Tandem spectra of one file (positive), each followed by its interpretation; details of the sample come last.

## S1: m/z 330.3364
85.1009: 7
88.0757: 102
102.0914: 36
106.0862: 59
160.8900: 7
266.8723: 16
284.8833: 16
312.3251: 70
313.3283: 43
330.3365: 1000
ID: Peaks explained: 312.3251 C20H42NO+, 85.1009 C6H13+. Ion formula C20H44NO2+; adduct and structure open. Likely class: Fatty Acyls. Confidence 1.00. Eluted at 3.5 min.

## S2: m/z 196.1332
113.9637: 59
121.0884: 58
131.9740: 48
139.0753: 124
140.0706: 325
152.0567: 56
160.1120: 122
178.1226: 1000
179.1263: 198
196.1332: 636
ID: Ion formula C11H18NO2+; adduct and structure open. Confidence 1.00. Eluted at 3.5 min.

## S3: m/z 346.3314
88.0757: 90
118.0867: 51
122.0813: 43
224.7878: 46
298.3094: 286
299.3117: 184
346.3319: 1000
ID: Assigned ions: 298.3094 C19H40NO+, 88.0757 C4H10NO+. Ion formula C20H44NO3+; adduct and structure open. Likely class: Organonitrogen compounds. Confidence 1.00. Eluted at 3.6 min.
Ranked candidates for C20H44NO3 [M]+: CCCCCCCCCCCCCCCC[N+](O)(CCO)CCO (in silico) (18%) | other (82%)

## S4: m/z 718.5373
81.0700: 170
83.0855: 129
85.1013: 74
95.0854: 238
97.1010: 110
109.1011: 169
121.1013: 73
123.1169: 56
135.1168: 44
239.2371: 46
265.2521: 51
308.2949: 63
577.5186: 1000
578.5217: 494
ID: Fragment formulas: 577.5186 C37H69O4+, 95.0854 C7H11+, 81.0700 C6H9+. Fragments are those of a phosphatidylethanolamine. Mass fits PE 34:1, C39H76NO8P, as [M+H]+. Sum composition; the individual chains are not resolved. Eluted at 3.7 min.

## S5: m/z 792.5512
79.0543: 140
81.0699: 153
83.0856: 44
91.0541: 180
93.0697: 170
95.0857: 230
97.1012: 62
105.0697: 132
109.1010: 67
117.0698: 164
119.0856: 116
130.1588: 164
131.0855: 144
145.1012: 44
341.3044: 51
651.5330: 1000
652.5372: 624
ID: Fragments: 95.0857 C7H11+, 93.0697 C7H9+, 91.0541 C7H7+. Lipid: PE 40:6 (C45H78NO8P, [M+H]+). Eluted at 3.7 min.

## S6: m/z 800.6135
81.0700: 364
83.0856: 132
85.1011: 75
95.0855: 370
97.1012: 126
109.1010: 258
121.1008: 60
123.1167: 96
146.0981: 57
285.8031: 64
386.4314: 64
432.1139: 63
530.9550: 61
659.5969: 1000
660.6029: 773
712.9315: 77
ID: Fragment formulas: 659.5969 C43H79O4+, 109.1010 C8H13+, 95.0855 C7H11+, 81.0700 C6H9+. Level 3: PE 40:2 | C45H86NO8P | [M+H]+. Sum composition; the individual chains are not resolved. Eluted at 3.7 min.

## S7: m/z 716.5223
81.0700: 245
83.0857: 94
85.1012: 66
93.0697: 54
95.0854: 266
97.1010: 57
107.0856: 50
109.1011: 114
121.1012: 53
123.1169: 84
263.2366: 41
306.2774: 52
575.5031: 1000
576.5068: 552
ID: Assigned ions: 575.5031 C37H67O4+, 109.1011 C8H13+, 95.0854 C7H11+, 81.0700 C6H9+. Lipid: PE 34:2 (C39H74NO8P, [M+H]+). Eluted at 3.7 min.

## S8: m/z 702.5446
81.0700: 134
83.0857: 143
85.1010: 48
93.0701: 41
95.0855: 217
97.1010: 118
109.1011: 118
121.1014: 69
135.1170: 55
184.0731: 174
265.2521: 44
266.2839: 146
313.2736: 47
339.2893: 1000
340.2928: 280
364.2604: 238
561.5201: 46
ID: Ion formula C39H77NO7P+; adduct and structure open. Likely class: Glycerophospholipids. Confidence 1.00. Eluted at 3.7 min.

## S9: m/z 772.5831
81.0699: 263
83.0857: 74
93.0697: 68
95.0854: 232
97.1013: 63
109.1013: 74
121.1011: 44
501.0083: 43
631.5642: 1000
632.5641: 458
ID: Fragments are those of a phosphatidylethanolamine. Mass fits PE 38:2, C43H82NO8P, as [M+H]+. Only the total of carbons and double bonds is known. Eluted at 3.7 min.

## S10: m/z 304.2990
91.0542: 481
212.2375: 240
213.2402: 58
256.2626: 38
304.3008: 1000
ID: Assigned ions: 212.2375 C14H30N+, 91.0542 C7H7+. Ion formula C21H38N+; adduct and structure open. Likely class: Benzene and substituted derivatives. Confidence 0.92. Eluted at 3.7 min.

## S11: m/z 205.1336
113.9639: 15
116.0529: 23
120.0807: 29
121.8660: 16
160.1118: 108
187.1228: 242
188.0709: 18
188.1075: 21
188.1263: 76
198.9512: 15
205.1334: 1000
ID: Fragment formulas: 187.1228 C12H15N2+, 160.1118 C11H14N+. Ion formula C12H17N2O+; adduct and structure open. Confidence 0.99. Eluted at 3.7 min.

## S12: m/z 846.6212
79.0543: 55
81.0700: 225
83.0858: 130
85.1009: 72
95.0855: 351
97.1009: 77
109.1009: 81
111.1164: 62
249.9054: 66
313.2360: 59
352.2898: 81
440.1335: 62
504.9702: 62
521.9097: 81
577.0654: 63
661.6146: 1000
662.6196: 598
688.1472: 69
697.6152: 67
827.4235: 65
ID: phosphatidylserine; PS 40:1; C46H88NO10P; [M+H]+. Only the total of carbons and double bonds is known. Eluted at 4.0 min.

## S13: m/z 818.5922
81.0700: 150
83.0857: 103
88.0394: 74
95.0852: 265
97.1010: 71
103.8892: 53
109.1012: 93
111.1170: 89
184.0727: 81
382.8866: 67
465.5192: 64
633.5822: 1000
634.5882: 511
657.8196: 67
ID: [M+H]+ of PS 38:1, C44H84NO10P (rule-based lipid annotation). Eluted at 4.0 min.

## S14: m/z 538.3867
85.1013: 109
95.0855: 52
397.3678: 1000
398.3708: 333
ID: [M+H]+ of LPE 22:0, C27H56NO7P (rule-based lipid annotation). Branching and the place of the chain on the backbone are not determined. Eluted at 4.1 min.

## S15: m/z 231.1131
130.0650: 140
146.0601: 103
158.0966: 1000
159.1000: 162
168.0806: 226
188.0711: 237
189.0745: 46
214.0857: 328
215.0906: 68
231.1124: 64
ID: [M+H]+ of Tetrahydroharman-3-carboxylic acid (C13H14N2O2); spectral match. CC1NC(C(=O)O)Cc2c1[nH]c1ccccc21. Eluted at 4.1 min.

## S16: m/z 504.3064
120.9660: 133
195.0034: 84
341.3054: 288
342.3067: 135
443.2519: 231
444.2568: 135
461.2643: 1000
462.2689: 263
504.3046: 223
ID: Tentative: LPE 18:0 (C23H48NO7P, [M+Na]+). Branching and the place of the chain on the backbone are not determined. Class: lysophosphatidylethanolamine. Eluted at 4.2 min.

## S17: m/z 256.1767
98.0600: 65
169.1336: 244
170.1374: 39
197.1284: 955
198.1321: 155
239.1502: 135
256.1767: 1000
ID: C11H22N5O2+; most likely C11H21N5O2 as [M+H]+. No structure assigned. Likely class: Carboxylic acids and derivatives. Confidence 0.97. Eluted at 4.3 min.
Ranked candidates for C11H21N5O2 [M+H]+: CC(C)C1NC(=O)C(CCCNC(=N)N)NC1=O (in silico) (18%) | other (82%)

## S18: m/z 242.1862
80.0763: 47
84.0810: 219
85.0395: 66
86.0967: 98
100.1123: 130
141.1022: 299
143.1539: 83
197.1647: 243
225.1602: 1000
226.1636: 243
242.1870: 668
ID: Fragments: 225.1602 C12H21N2O2+, 197.1647 C11H21N2O+, 141.1022 C7H13N2O+, 100.1123 C6H14N+, 86.0967 C5H12N+, 84.0810 C5H10N+. C12H24N3O2+; most likely C12H23N3O2 as [M+H]+. No structure assigned. Confidence 0.72. Eluted at 4.4 min.
Ranked candidates for C12H23N3O2 [M+H]+: 3-(4-aminobutyl)-6-(2-methylpropyl)piperazine-2,5-dione, CC(C)CC1NC(=O)C(CCCCN)NC1=O (40%) | 3-(4-aminobutyl)-6-[(2S)-butan-2-yl]piperazine-2,5-dione, CCC(C)C1NC(=O)C(CCCCN)NC1=O (in silico) (10%) | other (50%)

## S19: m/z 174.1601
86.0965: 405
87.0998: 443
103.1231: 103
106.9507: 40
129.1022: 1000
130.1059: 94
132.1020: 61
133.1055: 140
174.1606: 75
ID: Ion formula C8H20N3O+; adduct and structure open. Confidence 0.99. Eluted at 4.6 min.

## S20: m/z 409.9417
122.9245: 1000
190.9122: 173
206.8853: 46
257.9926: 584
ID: Unassigned. Eluted at 4.6 min.

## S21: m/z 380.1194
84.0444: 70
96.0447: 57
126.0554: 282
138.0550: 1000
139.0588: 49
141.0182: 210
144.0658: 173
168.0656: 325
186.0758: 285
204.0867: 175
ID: Ion formula C14H22NO11+; adduct and structure open. Likely class: Organooxygen compounds. Confidence 0.99. Eluted at 4.8 min.
Ranked candidates: CC(=O)NC1C(O)OC(CO)C(O)C1OC1OC(C(=O)O)=CC(O)C1O as [M+H]+ (47%) | CC(=O)NC1C(O)OC(CO)C(OC2OC(C(=O)O)=CC(O)C2O)C1O as [M+H]+ (11%) | CC(=O)NC(C=O)C(OC1OC(C(=O)O)=CC(O)C1O)C(O)C(O)CO as [M+H]+ (7%) | CC(=O)NC1C(O)OC(CO)C(OC2OC(C(=O)O)C(O)C(O)C2O)C1O as [M+H-H2O]+ (7%) | beta-GlcpA-(1->3)-GalpNAc, CC(=O)NC1C(O)OC(CO)C(O)C1OC1OC(C(=O)O)C(O)C(O)C1O as [M+H-H2O]+ (5%) | other (23%)

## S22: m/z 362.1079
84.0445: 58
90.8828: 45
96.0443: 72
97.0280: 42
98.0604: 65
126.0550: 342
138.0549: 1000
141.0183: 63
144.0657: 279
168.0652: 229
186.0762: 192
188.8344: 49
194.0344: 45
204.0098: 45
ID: Main product ions: 138.0549 C7H8NO2+, 126.0550 C6H8NO2+. Ion formula C14H20NO10+; adduct and structure open. Likely class: Organooxygen compounds. Confidence 1.00. Eluted at 4.8 min.

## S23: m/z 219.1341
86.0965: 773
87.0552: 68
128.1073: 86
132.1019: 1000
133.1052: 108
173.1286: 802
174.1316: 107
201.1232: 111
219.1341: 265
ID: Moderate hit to Serylleucine, CC(C)CC(NC(=O)C(N)CO)C(=O)O; C9H18N2O4 as [M+H]+. The formula is firmer than the structure. Eluted at 4.8 min.

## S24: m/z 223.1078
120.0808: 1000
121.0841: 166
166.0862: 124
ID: Main product ions: 166.0862 C9H12NO2+, 120.0808 C8H10N+. Glycyl-phenylalanine, NCC(=O)NC(Cc1ccccc1)C(=O)O or a close isomer (C11H14N2O3, [M+H]+). Likely class: Carboxylic acids and derivatives. Confidence 0.91. Eluted at 4.9 min.
Ranked candidates for C11H14N2O3 [M+H]+: Glycyl-phenylalanine, NCC(=O)NC(Cc1ccccc1)C(=O)O (91%) | other (9%)

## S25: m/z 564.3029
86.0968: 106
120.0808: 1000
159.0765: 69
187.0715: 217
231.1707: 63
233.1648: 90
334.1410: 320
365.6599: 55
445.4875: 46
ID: C27H42N5O8+; most likely C27H41N5O8 as [M+H]+. No structure assigned. Confidence 0.99. Eluted at 4.9 min.

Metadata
Organism or sample type: Homo sapiens
Acquired on: Q Exactive
Sample metadata: method: HILIC positive DDA Q Exactive; material: sputum; treatment: tobramycin; extract: methanol, then water/methanol 4:1; clinical group: cystic fibrosis
Data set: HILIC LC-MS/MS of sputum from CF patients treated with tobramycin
